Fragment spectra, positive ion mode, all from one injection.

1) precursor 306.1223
(306.1212, 100) [precursor]
(116.0711, 19) [C5H10NO2+]
(283.0123, 11)
(120.0813, 9) [C8H10N+]
(163.0858, 5)
(265.0011, 3)
(89.9306, 2)
(276.7160, 2)
(200.0542, 2)
(68.9689, 2)
Best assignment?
[M+Na]+ of C16H17N3O2: cyclo(L-Trp-L-Pro), O=C1NC(Cc2c[nH]c3ccccc23)C(=O)N2CCCC12, or an isomer much like it. Another ion of the same compound would help confirm this. Retention 21.1 min.

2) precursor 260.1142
(196.0970, 100) [C10H14NO3+]
(168.1021, 53) [C9H14NO2+]
(214.1074, 51) [C10H16NO4+]
(128.0345, 41) [C5H6NO3+]
(100.0400, 39) [C4H6NO2+]
(86.0972, 27) [C5H12N+]
(69.0708, 26) [C5H9+]
(101.0238, 14) [C4H5O3+]
(146.0448, 9) [C5H8NO4+]
(242.1020, 6) [C11H16NO5+]
Identity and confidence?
Ion C11H18NO6+, likely [M+H]+ of C11H17NO6; structure open. Retention 21.2 min.
Chance of each structure for C11H17NO6 [M+H]+: 0.19 CCC(C)C(NC(=O)C(=O)CCC(=O)O)C(=O)O (in silico) | 0.81 none of these

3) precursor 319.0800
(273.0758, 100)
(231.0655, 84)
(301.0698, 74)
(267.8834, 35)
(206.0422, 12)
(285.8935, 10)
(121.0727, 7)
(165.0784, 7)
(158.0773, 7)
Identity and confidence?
No annotation. Retention 21.2 min.

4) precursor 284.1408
(130.0653, 100) [C9H8N+ indolylmethyl (quinolinium)]
(284.1393, 13) [precursor]
(170.0601, 11) [C11H8NO+]
(132.0809, 6) [C9H10N+ (piece *Cc1c[nH]c2ccccc12)]
Annotation?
cyclo(L-Trp-L-Pro), C16H17N3O2, [M+H]+, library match (level 2). SMILES O=C1NC(Cc2c[nH]c3ccccc23)C(=O)N2CCCC12. Retention 21.0 min.

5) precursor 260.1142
(196.0970, 100) [C10H14NO3+]
(214.1073, 51) [C10H16NO4+]
(168.1020, 49) [C9H14NO2+]
(128.0344, 41) [C5H6NO3+]
(100.0399, 35) [C4H6NO2+]
(69.0708, 28) [C5H9+]
(86.0972, 27) [C5H12N+]
(101.0239, 15) [C4H5O3+]
(146.0448, 8) [C5H8NO4+]
(242.1017, 7) [C11H16NO5+]
What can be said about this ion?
Ion C11H18NO6+, likely [M+H]+ of C11H17NO6; structure open. Retention 21.0 min.
Chance of each structure for C11H17NO6 [M+H]+: 0.19 CCC(C)C(NC(=O)C(=O)CCC(=O)O)C(=O)O (in silico) | 0.81 none of these

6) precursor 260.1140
(196.0969, 100) [C10H14NO3+]
(214.1074, 53) [C10H16NO4+]
(168.1020, 51) [C9H14NO2+]
(128.0345, 41) [C5H6NO3+]
(100.0399, 32) [C4H6NO2+]
(69.0708, 27) [C5H9+]
(86.0972, 26) [C5H12N+]
(101.0240, 15) [C4H5O3+]
(146.0451, 7) [C5H8NO4+]
(242.1028, 7) [C11H16NO5+]
What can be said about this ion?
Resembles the [M+H]+ spectrum of 2-(3-carboxypropanoylamino)-3-methylpentanoic acid (CCC(C)C(N=C(O)CCC(=O)O)C(=O)O, m/z 232.1179); the precursor differs by +CO. Formula C11H17NO6, [M+H]+. The formula is firmer than the structure. Retention 21.1 min.

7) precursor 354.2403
(70.0661, 100) [C4H8N+]
(167.1543, 99) [C10H19N2+]
(195.1493, 55) [C11H19N2O+]
(223.1437, 49) [C12H19N2O2+]
(86.0971, 35) [C5H12N+]
(257.1854, 27) [C13H25N2O3+]
(354.2369, 16) [precursor]
(98.0968, 15) [C6H12N+]
(201.1243, 15) [C9H17N2O3+]
(84.0816, 13) [C5H10N+]
What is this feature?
Ion C18H32N3O4+, likely [M+H]+ of C18H31N3O4; structure open. Retention 21.2 min.

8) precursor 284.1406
(130.0653, 100) [C9H8N+ indolylmethyl (quinolinium)]
(284.1393, 12) [precursor]
(170.0601, 10) [C11H8NO+]
(132.0809, 6) [C9H10N+ (piece *Cc1c[nH]c2ccccc12)]
Annotation?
Putatively cyclo(L-Trp-L-Pro) (C16H17N3O2, [M+H]+): c1ccc2c(CC3NC(=O)C4CCCN4C3=O)c[nH]c2c1. Retention 21.1 min.

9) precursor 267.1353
(134.0966, 100) [C9H12N+]
(162.0914, 54) [C10H12NO+]
(197.1286, 38) [C10H17N2O2+]
(239.1390, 28) [C12H19N2O3+]
(161.1074, 25) [C10H13N2+]
(225.1233, 8) [C11H17N2O3+]
(179.1180, 5) [C10H15N2O+]
(221.1281, 3)
What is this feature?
Ion C13H19N2O4+, likely [M+H]+ of C13H18N2O4; structure open. Retention 21.0 min.
Chance of each structure for C13H18N2O4 [M+H]+: 0.19 CC(=O)NC(CCCCn1cccc1C=O)C(=O)O (in silico) | 0.81 none of these

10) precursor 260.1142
(196.0969, 100) [C10H14NO3+]
(214.1074, 53) [C10H16NO4+]
(168.1019, 52) [C9H14NO2+]
(128.0345, 40) [C5H6NO3+]
(100.0399, 38) [C4H6NO2+]
(86.0972, 23) [C5H12N+]
(69.0708, 22) [C5H9+]
(101.0239, 15) [C4H5O3+]
(146.0452, 8) [C5H8NO4+]
(242.1029, 8) [C11H16NO5+]
Annotation?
Ion C11H18NO6+, likely [M+H]+ of C11H17NO6; structure open. Retention 20.9 min.
Chance of each structure for C11H17NO6 [M+H]+: 0.19 CCC(C)C(NC(=O)C(=O)CCC(=O)O)C(=O)O (in silico) | 0.81 none of these

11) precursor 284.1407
(130.0654, 100) [C9H8N+ indolylmethyl (quinolinium)]
(284.1393, 14) [precursor]
(170.0601, 11) [C11H8NO+]
(132.0810, 6) [C9H10N+ (piece *Cc1c[nH]c2ccccc12)]
Identity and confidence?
Neutral formula C16H17N3O2 ([M+H]+); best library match cyclo(L-Trp-L-Pro), SMILES O=C1NC(Cc2c[nH]c3ccccc23)C(=O)N2CCCC12. Retention 21.1 min.

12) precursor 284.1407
(130.0654, 100) [C9H8N+ indolylmethyl (quinolinium)]
(284.1394, 13) [precursor]
(170.0601, 11) [C11H8NO+]
(132.0809, 6) [C9H10N+ (piece *Cc1c[nH]c2ccccc12)]
What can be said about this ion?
Neutral formula C16H17N3O2 ([M+H]+); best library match cyclo(L-Trp-L-Pro), SMILES O=C1NC(Cc2c[nH]c3ccccc23)C(=O)N2CCCC12. Retention 21.1 min.

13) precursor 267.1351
(134.0966, 100) [C9H12N+]
(162.0914, 59) [C10H12NO+]
(197.1285, 41) [C10H17N2O2+]
(239.1389, 29) [C12H19N2O3+]
(161.1074, 27) [C10H13N2+]
(225.1233, 9) [C11H17N2O3+]
(179.1179, 6) [C10H15N2O+]
(221.1285, 4)
Which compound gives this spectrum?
Ion C13H19N2O4+, likely [M+H]+ of C13H18N2O4; structure open. Retention 21.1 min.
Chance of each structure for C13H18N2O4 [M+H]+: 0.19 CC(=O)NC(CCCCn1cccc1C=O)C(=O)O (in silico) | 0.81 none of these

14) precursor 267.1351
(134.0966, 100) [C9H12N+]
(162.0914, 54) [C10H12NO+]
(197.1286, 39) [C10H17N2O2+]
(239.1389, 29) [C12H19N2O3+]
(161.1074, 26) [C10H13N2+]
(225.1234, 8) [C11H17N2O3+]
(179.1179, 5) [C10H15N2O+]
(221.1283, 3)
Annotation?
Ion C13H19N2O4+, likely [M+H]+ of C13H18N2O4; structure open. Likely class: Carboxylic acids and derivatives. Retention 21.1 min.
Chance of each structure for C13H18N2O4 [M+H]+: 0.19 CC(=O)NC(CCCCn1cccc1C=O)C(=O)O (in silico) | 0.81 none of these

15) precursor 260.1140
(196.0970, 100) [C10H14NO3+]
(168.1020, 52) [C9H14NO2+]
(214.1073, 49) [C10H16NO4+]
(128.0345, 39) [C5H6NO3+]
(100.0400, 36) [C4H6NO2+]
(69.0708, 24) [C5H9+]
(86.0972, 23) [C5H12N+]
(101.0240, 16) [C4H5O3+]
(146.0448, 8) [C5H8NO4+]
(242.1030, 5) [C11H16NO5+]
Which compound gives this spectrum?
Ion C11H18NO6+, likely [M+H]+ of C11H17NO6; structure open. Retention 21.0 min.
Chance of each structure for C11H17NO6 [M+H]+: 0.19 CCC(C)C(NC(=O)C(=O)CCC(=O)O)C(=O)O (in silico) | 0.81 none of these

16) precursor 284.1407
(130.0653, 100) [C9H8N+ indolylmethyl (quinolinium)]
(284.1393, 13) [precursor]
(170.0601, 11) [C11H8NO+]
(132.0810, 6) [C9H10N+ (piece *Cc1c[nH]c2ccccc12)]
Best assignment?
Neutral formula C16H17N3O2 ([M+H]+); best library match cyclo(L-Trp-L-Pro), SMILES c1[nH]c2ccccc2c1CC1NC(=O)C2CCCN2C1=O. Retention 21.2 min.

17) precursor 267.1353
(134.0966, 100) [C9H12N+]
(162.0914, 56) [C10H12NO+]
(197.1285, 41) [C10H17N2O2+]
(161.1074, 29) [C10H13N2+]
(239.1390, 28) [C12H19N2O3+]
(225.1235, 9) [C11H17N2O3+]
(179.1181, 5) [C10H15N2O+]
(221.1286, 3)
Which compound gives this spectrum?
Ion C13H19N2O4+, likely [M+H]+ of C13H18N2O4; structure open. Retention 21.0 min.
Chance of each structure for C13H18N2O4 [M+H]+: 0.19 CC(=O)NC(CCCCn1cccc1C=O)C(=O)O (in silico) | 0.81 none of these

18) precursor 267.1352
(134.0966, 100) [C9H12N+]
(162.0914, 57) [C10H12NO+]
(197.1286, 42) [C10H17N2O2+]
(239.1390, 30) [C12H19N2O3+]
(161.1074, 27) [C10H13N2+]
(225.1234, 9) [C11H17N2O3+]
(179.1180, 6) [C10H15N2O+]
(221.1286, 3)
(203.1180, 3)
Which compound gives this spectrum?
Ion C13H19N2O4+, likely [M+H]+ of C13H18N2O4; structure open. Retention 21.1 min.
Chance of each structure for C13H18N2O4 [M+H]+: 0.19 CC(=O)NC(CCCCn1cccc1C=O)C(=O)O (in silico) | 0.81 none of these

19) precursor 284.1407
(130.0654, 100) [C9H8N+ indolylmethyl (quinolinium)]
(284.1393, 13) [precursor]
(170.0601, 10) [C11H8NO+]
(132.0810, 6) [C9H10N+ (piece *Cc1c[nH]c2ccccc12)]
Which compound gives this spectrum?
[M+H]+ of cyclo(L-Trp-L-Pro) (C16H17N3O2); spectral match. O=C1NC(Cc2c[nH]c3ccccc23)C(=O)N2CCCC12. Retention 21.1 min.

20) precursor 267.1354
(134.0966, 100) [C9H12N+]
(162.0914, 59) [C10H12NO+]
(197.1286, 41) [C10H17N2O2+]
(239.1390, 29) [C12H19N2O3+]
(161.1074, 28) [C10H13N2+]
(225.1235, 9) [C11H17N2O3+]
(179.1181, 6) [C10H15N2O+]
(221.1282, 4) [C12H17N2O2+]
(203.1182, 4)
(267.1330, 3) [precursor]
What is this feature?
Ion C13H19N2O4+, likely [M+H]+ of C13H18N2O4; structure open. Retention 21.2 min.
Chance of each structure for C13H18N2O4 [M+H]+: 0.19 CC(=O)NC(CCCCn1cccc1C=O)C(=O)O (in silico) | 0.81 none of these

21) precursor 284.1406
(130.0653, 100) [C9H8N+ indolylmethyl (quinolinium)]
(284.1393, 13) [precursor]
(170.0601, 11) [C11H8NO+]
(132.0810, 6) [C9H10N+ (piece *Cc1c[nH]c2ccccc12)]
Which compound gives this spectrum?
Neutral formula C16H17N3O2 ([M+H]+); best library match cyclo(L-Trp-L-Pro), SMILES O=C1NC(Cc2c[nH]c3ccccc23)C(=O)N2CCCC12. Retention 21.1 min.

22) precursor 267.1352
(134.0966, 100) [C9H12N+]
(162.0914, 55) [C10H12NO+]
(197.1286, 38) [C10H17N2O2+]
(161.1074, 27) [C10H13N2+]
(239.1390, 26) [C12H19N2O3+]
(225.1234, 8) [C11H17N2O3+]
(179.1181, 5) [C10H15N2O+]
(221.1289, 4)
Best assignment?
Ion C13H19N2O4+, likely [M+H]+ of C13H18N2O4; structure open. Retention 21.0 min.
Chance of each structure for C13H18N2O4 [M+H]+: 0.19 CC(=O)NC(CCCCn1cccc1C=O)C(=O)O (in silico) | 0.81 none of these

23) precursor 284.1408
(130.0654, 100) [C9H8N+ indolylmethyl (quinolinium)]
(284.1393, 14) [precursor]
(170.0601, 11) [C11H8NO+]
(132.0810, 6) [C9H10N+ (piece *Cc1c[nH]c2ccccc12)]
Annotation?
[M+H]+ of cyclo(L-Trp-L-Pro) (C16H17N3O2); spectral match. O=C1NC(Cc2c[nH]c3ccccc23)C(=O)N2CCCC12. Retention 21.0 min.

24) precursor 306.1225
(306.1209, 100) [precursor]
(116.0712, 25) [C5H10NO2+]
(283.0127, 22)
(120.0812, 14) [C8H10N+]
(265.0031, 13)
(163.0869, 11) [C9H11N2O+]
(121.0653, 4) [C8H9O+]
(221.0142, 3)
(101.0044, 3)
(74.1020, 2)
Which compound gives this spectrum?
[M+Na]+ of C16H17N3O2: cyclo(L-Trp-L-Pro), O=C1NC(Cc2c[nH]c3ccccc23)C(=O)N2CCCC12, or an isomer much like it. Another ion of the same compound would help confirm this. Retention 21.2 min.

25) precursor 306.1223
(306.1213, 100) [precursor]
(116.0713, 15) [C5H10NO2+]
(120.0812, 11) [C8H10N+]
(163.0867, 8) [C9H11N2O+]
(125.9014, 2)
(104.0549, 2)
(172.1124, 2) [C12H14N+]
(135.9099, 2)
Best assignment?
[M+Na]+ of C16H17N3O2: cyclo(L-Trp-L-Pro), O=C1NC(Cc2c[nH]c3ccccc23)C(=O)N2CCCC12, or an isomer much like it. Another ion of the same compound would help confirm this. Retention 21.0 min.

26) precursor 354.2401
(167.1544, 100) [C10H19N2+]
(70.0661, 90) [C4H8N+]
(195.1491, 49) [C11H19N2O+]
(223.1441, 45) [C12H19N2O2+]
(86.0972, 34) [C5H12N+]
(257.1864, 24) [C13H25N2O3+]
(354.2368, 16) [precursor]
(98.0970, 16) [C6H12N+]
(201.1240, 10) [C9H17N2O3+]
(84.0815, 9) [C5H10N+]
Annotation?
Ion C18H32N3O4+, likely [M+H]+ of C18H31N3O4; structure open. Retention 21.2 min.

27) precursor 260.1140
(196.0969, 100) [C10H14NO3+]
(168.1020, 52) [C9H14NO2+]
(214.1073, 52) [C10H16NO4+]
(100.0399, 40) [C4H6NO2+]
(128.0344, 40) [C5H6NO3+]
(86.0972, 25) [C5H12N+]
(69.0708, 23) [C5H9+]
(101.0239, 14) [C4H5O3+]
(146.0449, 7) [C5H8NO4+]
(242.1024, 6) [C11H16NO5+]
What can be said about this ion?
Ion C11H18NO6+, likely [M+H]+ of C11H17NO6; structure open. Retention 21.1 min.
Chance of each structure for C11H17NO6 [M+H]+: 0.19 CCC(C)C(NC(=O)C(=O)CCC(=O)O)C(=O)O (in silico) | 0.81 none of these

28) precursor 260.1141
(196.0969, 100) [C10H14NO3+]
(214.1073, 53) [C10H16NO4+]
(168.1019, 53) [C9H14NO2+]
(128.0344, 43) [C5H6NO3+]
(100.0399, 41) [C4H6NO2+]
(86.0972, 27) [C5H12N+]
(69.0708, 26) [C5H9+]
(101.0238, 15) [C4H5O3+]
(146.0448, 8) [C5H8NO4+]
(242.1022, 8) [C11H16NO5+]
Identity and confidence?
Ion C11H18NO6+, likely [M+H]+ of C11H17NO6; structure open. Likely class: Carboxylic acids and derivatives. Retention 21.0 min.
Chance of each structure for C11H17NO6 [M+H]+: 0.19 CCC(C)C(NC(=O)C(=O)CCC(=O)O)C(=O)O (in silico) | 0.81 none of these

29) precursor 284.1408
(130.0654, 100) [C9H8N+ indolylmethyl (quinolinium)]
(284.1393, 13) [precursor]
(170.0601, 11) [C11H8NO+]
(132.0810, 6) [C9H10N+ (piece *Cc1c[nH]c2ccccc12)]
Best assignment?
Neutral formula C16H17N3O2 ([M+H]+); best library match cyclo(L-Trp-L-Pro), SMILES O=C1NC(Cc2c[nH]c3ccccc23)C(=O)N2CCCC12. Retention 21.0 min.

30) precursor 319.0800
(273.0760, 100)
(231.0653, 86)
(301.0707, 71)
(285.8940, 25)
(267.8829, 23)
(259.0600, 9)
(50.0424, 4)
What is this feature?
Unknown. Retention 21.1 min.

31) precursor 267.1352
(134.0966, 100) [C9H12N+]
(162.0914, 58) [C10H12NO+]
(197.1286, 40) [C10H17N2O2+]
(239.1390, 29) [C12H19N2O3+]
(161.1074, 27) [C10H13N2+]
(225.1234, 8) [C11H17N2O3+]
(179.1180, 6) [C10H15N2O+]
(221.1286, 3)
What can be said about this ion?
Ion C13H19N2O4+, likely [M+H]+ of C13H18N2O4; structure open. Retention 21.1 min.
Chance of each structure for C13H18N2O4 [M+H]+: 0.19 CC(=O)NC(CCCCn1cccc1C=O)C(=O)O (in silico) | 0.81 none of these

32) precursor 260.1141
(196.0969, 100) [C10H14NO3+]
(168.1020, 54) [C9H14NO2+]
(214.1074, 52) [C10H16NO4+]
(128.0345, 41) [C5H6NO3+]
(100.0399, 32) [C4H6NO2+]
(86.0972, 27) [C5H12N+]
(69.0708, 23) [C5H9+]
(101.0238, 15) [C4H5O3+]
(146.0449, 7) [C5H8NO4+]
(242.1024, 6) [C11H16NO5+]
What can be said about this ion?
Ion C11H18NO6+, likely [M+H]+ of C11H17NO6; structure open. Retention 21.1 min.
Chance of each structure for C11H17NO6 [M+H]+: 0.19 CCC(C)C(NC(=O)C(=O)CCC(=O)O)C(=O)O (in silico) | 0.81 none of these

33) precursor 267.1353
(134.0966, 100) [C9H12N+]
(162.0914, 54) [C10H12NO+]
(197.1286, 42) [C10H17N2O2+]
(239.1390, 29) [C12H19N2O3+]
(161.1074, 26) [C10H13N2+]
(225.1235, 9) [C11H17N2O3+]
(179.1178, 5) [C10H15N2O+]
(221.1282, 4)
What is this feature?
Ion C13H19N2O4+, likely [M+H]+ of C13H18N2O4; structure open. Retention 21.1 min.
Chance of each structure for C13H18N2O4 [M+H]+: 0.19 CC(=O)NC(CCCCn1cccc1C=O)C(=O)O (in silico) | 0.81 none of these

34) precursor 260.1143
(196.0969, 100) [C10H14NO3+]
(214.1075, 51) [C10H16NO4+]
(168.1020, 49) [C9H14NO2+]
(128.0345, 42) [C5H6NO3+]
(100.0399, 35) [C4H6NO2+]
(69.0708, 27) [C5H9+]
(86.0972, 27) [C5H12N+]
(101.0239, 15) [C4H5O3+]
(146.0447, 7) [C5H8NO4+]
(242.1030, 6) [C11H16NO5+]
Annotation?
Ion C11H18NO6+, likely [M+H]+ of C11H17NO6; structure open. Likely class: Carboxylic acids and derivatives. Retention 21.2 min.
Chance of each structure for C11H17NO6 [M+H]+: 0.19 CCC(C)C(NC(=O)C(=O)CCC(=O)O)C(=O)O (in silico) | 0.81 none of these

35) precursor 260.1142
(196.0969, 100) [C10H14NO3+]
(214.1074, 52) [C10H16NO4+]
(168.1020, 52) [C9H14NO2+]
(128.0345, 42) [C5H6NO3+]
(100.0399, 35) [C4H6NO2+]
(86.0972, 25) [C5H12N+]
(69.0708, 22) [C5H9+]
(101.0240, 14) [C4H5O3+]
(146.0448, 7) [C5H8NO4+]
(242.1022, 6) [C11H16NO5+]
Identity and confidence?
Ion C11H18NO6+, likely [M+H]+ of C11H17NO6; structure open. Retention 21.0 min.
Chance of each structure for C11H17NO6 [M+H]+: 0.19 CCC(C)C(NC(=O)C(=O)CCC(=O)O)C(=O)O (in silico) | 0.81 none of these

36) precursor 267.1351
(134.0966, 100) [C9H12N+]
(162.0914, 57) [C10H12NO+]
(197.1286, 41) [C10H17N2O2+]
(239.1390, 29) [C12H19N2O3+]
(161.1074, 27) [C10H13N2+]
(225.1232, 9) [C11H17N2O3+]
(179.1179, 6) [C10H15N2O+]
(221.1280, 4)
What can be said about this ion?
Ion C13H19N2O4+, likely [M+H]+ of C13H18N2O4; structure open. Likely class: Carboxylic acids and derivatives. Retention 21.0 min.
Chance of each structure for C13H18N2O4 [M+H]+: 0.19 CC(=O)NC(CCCCn1cccc1C=O)C(=O)O (in silico) | 0.81 none of these

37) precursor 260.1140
(196.0969, 100) [C10H14NO3+]
(168.1020, 53) [C9H14NO2+]
(214.1075, 49) [C10H16NO4+]
(128.0345, 41) [C5H6NO3+]
(100.0399, 36) [C4H6NO2+]
(86.0972, 24) [C5H12N+]
(69.0708, 24) [C5H9+]
(101.0239, 15) [C4H5O3+]
(146.0447, 7) [C5H8NO4+]
(242.1022, 6) [C11H16NO5+]
Identity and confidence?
Ion C11H18NO6+, likely [M+H]+ of C11H17NO6; structure open. Retention 21.1 min.
Chance of each structure for C11H17NO6 [M+H]+: 0.19 CCC(C)C(NC(=O)C(=O)CCC(=O)O)C(=O)O (in silico) | 0.81 none of these

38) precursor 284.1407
(130.0654, 100) [C9H8N+ indolylmethyl (quinolinium)]
(284.1394, 13) [precursor]
(170.0602, 11) [C11H8NO+]
(132.0810, 6) [C9H10N+ (piece *Cc1c[nH]c2ccccc12)]
Which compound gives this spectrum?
Level 2: cyclo(L-Trp-L-Pro) | C16H17N3O2 | [M+H]+ | O=C1NC(Cc2c[nH]c3ccccc23)C(=O)N2CCCC12. Retention 21.0 min.

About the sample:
Organism or sample type: Streptomyces coelicolor
Instrument: Diones UltiMate 3000
Preparation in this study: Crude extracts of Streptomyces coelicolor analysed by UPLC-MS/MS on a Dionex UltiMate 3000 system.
Study: Streptomyces data August 2019
